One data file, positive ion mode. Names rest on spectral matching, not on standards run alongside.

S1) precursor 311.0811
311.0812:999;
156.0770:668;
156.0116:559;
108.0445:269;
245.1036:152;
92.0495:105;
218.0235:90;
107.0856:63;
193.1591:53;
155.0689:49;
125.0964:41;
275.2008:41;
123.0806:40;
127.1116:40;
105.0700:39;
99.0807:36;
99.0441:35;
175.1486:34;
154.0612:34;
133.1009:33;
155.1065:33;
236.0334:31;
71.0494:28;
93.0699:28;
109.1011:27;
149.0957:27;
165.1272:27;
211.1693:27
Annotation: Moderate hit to Sulfadimethoxine, COc1cc(NS(=O)(=O)c2ccc(N)cc2)nc(OC)n1; C12H14N4O4S as [M+H]+. The formula is firmer than the structure. Ambiguous: Sulfadoxine (COc1ncnc(NS(=O)(=O)c2ccc(N)cc2)c1OC) fits too. Compound class: Benzenoids > Benzene and substituted derivatives. Elutes at 3.3 min.
Peak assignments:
- m/z 311.0812 C12H15N4O4S+ (precursor)
- m/z 245.1036 C12H13N4O2+ (H2O2S lost)
- m/z 218.0235 C6H8N3O4S+ (C6H7N lost)
- m/z 156.0770 C6H10N3O2+
- m/z 156.0116 C6H6NO2S+
- m/z 154.0612 C6H8N3O2+
- m/z 108.0445 C6H6NO+
- m/z 92.0495 C6H6N+

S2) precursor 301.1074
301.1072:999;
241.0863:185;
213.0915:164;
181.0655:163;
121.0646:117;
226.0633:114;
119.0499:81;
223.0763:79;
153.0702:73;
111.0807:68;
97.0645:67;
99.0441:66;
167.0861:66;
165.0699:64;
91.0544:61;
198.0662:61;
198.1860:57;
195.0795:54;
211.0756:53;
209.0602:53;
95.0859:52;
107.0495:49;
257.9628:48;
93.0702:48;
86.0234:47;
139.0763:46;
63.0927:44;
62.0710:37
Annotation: Likely formula C17H16O5 ([M+H]+, ion C17H17O5+). Estimated probability 0.74. Elutes at 3.4 min.
Peak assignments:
- m/z 301.1072 C17H17O5+ (precursor)
- m/z 241.0863 C15H13O3+ (C2H4O2 lost)
- m/z 226.0633 C14H10O3+•
- m/z 223.0763 C15H11O2+ (C2H6O3 lost)
- m/z 213.0915 C14H13O2+ (C3H4O3 lost)
- m/z 211.0756 C14H11O2+ (C3H6O3 lost)
- m/z 209.0602 C14H9O2+ (C3H8O3 lost)
- m/z 181.0655 C13H9O+
- m/z 167.0861 C13H11+
- m/z 165.0699 C13H9+
- m/z 153.0702 C12H9+
- m/z 139.0763 C8H11O2+
- m/z 121.0646 C8H9O+
- m/z 119.0499 C8H7O+
- m/z 111.0807 C7H11O+
- m/z 107.0495 C7H7O+
- m/z 99.0441 C5H7O2+
- m/z 97.0645 C6H9O+
- m/z 95.0859 C7H11+
- m/z 93.0702 C7H9+
- m/z 91.0544 C7H7+
Structure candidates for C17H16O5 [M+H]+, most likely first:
- COc1cc(C=Cc2cc(C=O)c(O)c(OC)c2)ccc1O (0.14)
- COc1cc(C=Cc2cc(C=O)cc(OC)c2O)ccc1O (in silico) (0.05)
- none of these (0.81)

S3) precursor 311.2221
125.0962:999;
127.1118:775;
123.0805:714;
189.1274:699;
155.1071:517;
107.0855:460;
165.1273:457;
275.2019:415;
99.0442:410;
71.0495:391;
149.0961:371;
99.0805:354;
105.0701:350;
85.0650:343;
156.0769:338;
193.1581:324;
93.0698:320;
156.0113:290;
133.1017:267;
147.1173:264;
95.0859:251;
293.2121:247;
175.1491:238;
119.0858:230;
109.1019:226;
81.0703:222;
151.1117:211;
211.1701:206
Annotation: Composition C18H31O4+; not identified further. Estimated probability 1.00. Elutes at 3.4 min.
Peak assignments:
- m/z 293.2121 C18H29O3+ (H2O lost)
- m/z 275.2019 C18H27O2+ (2 H2O lost)
- m/z 211.1701 C13H23O2+
- m/z 193.1581 C13H21O+
- m/z 175.1491 C13H19+
- m/z 165.1273 C11H17O+
- m/z 155.1071 C9H15O2+
- m/z 151.1117 C10H15O+
- m/z 149.0961 C10H13O+
- m/z 147.1173 C11H15+
- m/z 133.1017 C10H13+
- m/z 127.1118 C8H15O+
- m/z 125.0962 C8H13O+
- m/z 123.0805 C8H11O+
- m/z 119.0858 C9H11+
- m/z 109.1019 C8H13+
- m/z 107.0855 C8H11+
- m/z 105.0701 C8H9+
- m/z 99.0805 C6H11O+
- m/z 99.0442 C5H7O2+
- m/z 95.0859 C7H11+
- m/z 93.0698 C7H9+
- m/z 85.0650 C5H9O+
- m/z 81.0703 C6H9+
- m/z 71.0495 C4H7O+

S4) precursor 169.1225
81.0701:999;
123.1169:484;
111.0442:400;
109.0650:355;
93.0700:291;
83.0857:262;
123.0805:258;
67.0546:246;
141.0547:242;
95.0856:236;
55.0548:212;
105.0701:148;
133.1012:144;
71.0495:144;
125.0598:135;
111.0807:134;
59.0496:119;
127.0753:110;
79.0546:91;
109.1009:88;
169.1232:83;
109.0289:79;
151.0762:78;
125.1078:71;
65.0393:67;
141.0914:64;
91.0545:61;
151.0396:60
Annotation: Composition C10H17O2+; not identified further. Estimated probability 1.00. Elutes at 3.4 min.
Peak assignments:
- m/z 169.1232 C10H17O2+ (precursor)
- m/z 141.0914 C8H13O2+ (C2H4 lost)
- m/z 133.1012 C10H13+ (2 H2O lost)
- m/z 127.0753 C7H11O2+ (C3H6 lost)
- m/z 125.0598 C7H9O2+ (C3H8 lost)
- m/z 123.1169 C9H15+ (CH2O2 lost)
- m/z 123.0805 C8H11O+ (C2H6O lost)
- m/z 111.0807 C7H11O+ (C3H6O lost)
- m/z 111.0442 C6H7O2+ (C4H10 lost)
- m/z 109.1009 C8H13+ (C2H4O2 lost)
- m/z 109.0650 C7H9O+ (C3H8O lost)
- m/z 105.0701 C8H9+ (C2H8O2 lost)
- m/z 95.0856 C7H11+ (C3H6O2 lost)
- m/z 93.0700 C7H9+ (C3H8O2 lost)
- m/z 91.0545 C7H7+ (C3H10O2 lost)
- m/z 83.0857 C6H11+ (C4H6O2 lost)
- m/z 81.0701 C6H9+ (C4H8O2 lost)
- m/z 79.0546 C6H7+ (C4H10O2 lost)
- m/z 71.0495 C4H7O+ (C6H10O lost)
- m/z 67.0546 C5H7+
- m/z 65.0393 C5H5+
- m/z 59.0496 C3H7O+
- m/z 55.0548 C4H7+

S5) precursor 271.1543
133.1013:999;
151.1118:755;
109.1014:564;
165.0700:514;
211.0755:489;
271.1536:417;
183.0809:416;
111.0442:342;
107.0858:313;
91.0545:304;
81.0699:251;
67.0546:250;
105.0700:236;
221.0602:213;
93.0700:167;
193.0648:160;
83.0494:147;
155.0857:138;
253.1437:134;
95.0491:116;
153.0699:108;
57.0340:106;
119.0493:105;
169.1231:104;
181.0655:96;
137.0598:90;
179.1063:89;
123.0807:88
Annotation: Composition C14H23O5+; not identified further. Estimated probability 0.93. Elutes at 3.4 min.
Peak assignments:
- m/z 271.1536 C14H23O5+ (precursor)
- m/z 253.1437 C14H21O4+ (H2O lost)
- m/z 183.0809 C13H11O+ (CH12O4 lost)
- m/z 179.1063 C11H15O2+ (C3H8O3 lost)
- m/z 169.1231 C10H17O2+
- m/z 155.0857 C12H11+
- m/z 153.0699 C12H9+
- m/z 151.1118 C10H15O+
- m/z 137.0598 C8H9O2+
- m/z 133.1013 C10H13+
- m/z 123.0807 C8H11O+
- m/z 119.0493 C8H7O+
- m/z 111.0442 C6H7O2+
- m/z 109.1014 C8H13+
- m/z 107.0858 C8H11+
- m/z 105.0700 C8H9+
- m/z 95.0491 C6H7O+
- m/z 93.0700 C7H9+
- m/z 91.0545 C7H7+
- m/z 83.0494 C5H7O+
- m/z 81.0699 C6H9+
- m/z 67.0546 C5H7+
- m/z 57.0340 C3H5O+

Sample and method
Source: Homo sapiens
MS platform: Q Exactive
Study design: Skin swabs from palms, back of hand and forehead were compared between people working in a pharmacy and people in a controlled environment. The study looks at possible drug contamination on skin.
Material: skin swab
Title: Pharm vs Control Skin study
